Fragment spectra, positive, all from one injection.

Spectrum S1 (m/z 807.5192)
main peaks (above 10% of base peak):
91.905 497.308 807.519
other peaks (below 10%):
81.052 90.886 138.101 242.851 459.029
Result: Unknown. tR 7.7 min.

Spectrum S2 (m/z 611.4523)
main peaks (above 10% of base peak):
95.086 [C7H11+] 109.101 [C8H13+] 137.060 [C8H9O2+] 203.143 [C14H19O+] 249.149 [C15H21O3+] 267.160 [C15H23O4+] 313.274 [C19H37O3+] 561.414 [C34H57O6+ (loss of CH6O2)] 593.444 [C35H61O7+ (loss of H2O)]
other peaks (below 10%):
81.070 [C6H9+] 83.085 [C6H11+] 85.101 [C6H13+] 91.904 107.085 [C8H11+] 109.065 [C7H9O+] 111.044 [C6H7O2+] 111.081 119.086 [C9H11+] 123.117 [C9H15+] 138.003 161.096 [C11H13O+] 175.148 [C13H19+] 185.133 [C14H17+] 199.041 213.128 [C15H17O+] 221.154 [C14H21O2+] 231.138 [C15H19O2+] 323.186 [C18H27O5+] 441.530 452.344
Result: Ion C35H63O8+, likely [M+H]+ of C35H62O8; structure open. tR 7.9 min.

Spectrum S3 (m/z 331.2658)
main peaks (above 10% of base peak):
75.027 [C3H7S+] 103.021 [C4H7OS+] 121.032 [C4H9O2S+] 331.267 [C19H39O2S+ precursor]
other peaks (below 10%):
85.101 [C6H13+] 88.867 188.005 243.071 255.882 313.273
Result: Ion C19H39O2S+, likely [M+H]+ of C19H38O2S; structure open. tR 7.9 min.
Ranked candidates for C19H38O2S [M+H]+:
0.30 pentadecyl 3-methylsulfanylpropanoate, CCCCCCCCCCCCCCCOC(=O)CCSC
0.07 CCCCCCCCCCCCCCCOC(=O)CCCS (in silico)
0.63 something else

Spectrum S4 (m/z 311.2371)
main peaks (above 10% of base peak):
79.054 [C6H7+] 81.070 [C6H9+] 83.086 [C6H11+] 91.054 [C7H7+] 93.070 [C7H9+] 95.049 [C6H7O+] 95.086 [C7H11+] 97.065 [C6H9O+] 105.070 [C8H9+] 107.086 [C8H11+] 109.102 [C8H13+] 117.070 [C9H9+] 119.086 [C9H11+] 121.065 [C8H9O+] 121.101 [C9H13+] 123.080 [C8H11O+] 123.117 [C9H15+] 131.086 [C10H11+] 133.101 [C10H13+] 135.080 [C9H11O+] 135.117 [C10H15+] 143.085 [C11H11+] 145.102 [C11H13+] 147.117 [C11H15+] 157.101 [C12H13+] 159.117 [C12H15+] 161.133 [C12H17+] 169.101 [C13H13+] 171.117 [C13H15+] 173.133 [C13H17+] 175.148 [C13H19+] 177.164 [C13H21+] 185.133 [C14H17+] 189.164 [C14H21+] 201.164 [C15H21+] 211.149 [C16H19+]
Result: Ion formula C22H31O+; adduct and structure open. tR 8.0 min.

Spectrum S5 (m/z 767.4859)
main peaks (above 10% of base peak):
119.086 [C9H11+] 201.073 [C7H14NaO5+] 589.402 [C40H54NaO2+] 767.486 [C47H68NaO7+ precursor]
other peaks (below 10%):
79.054 81.070 91.054 93.070 95.086 [C7H11+] 105.070 [C8H9+] 107.086 [C8H11+] 109.101 121.101 131.085 [C10H11+] 133.101 [C10H13+] 135.117 143.086 145.101 [C11H13+] 147.117 157.101 [C12H13+] 159.117 [C12H15+] 169.101 171.117 173.133 175.148 183.117 185.133 197.133 209.132 211.149 483.327 [C34H43O2+] 591.419
Result: Ion C47H68NaO7+, likely [M+Na]+ of C47H68O7; structure open. Likely class: Prenol lipids. tR 8.1 min.

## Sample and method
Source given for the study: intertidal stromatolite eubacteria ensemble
Acquired on: Q Exactive
Preparation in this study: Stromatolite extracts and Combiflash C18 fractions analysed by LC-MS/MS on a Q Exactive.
Sample: setting: intertidal pool
Data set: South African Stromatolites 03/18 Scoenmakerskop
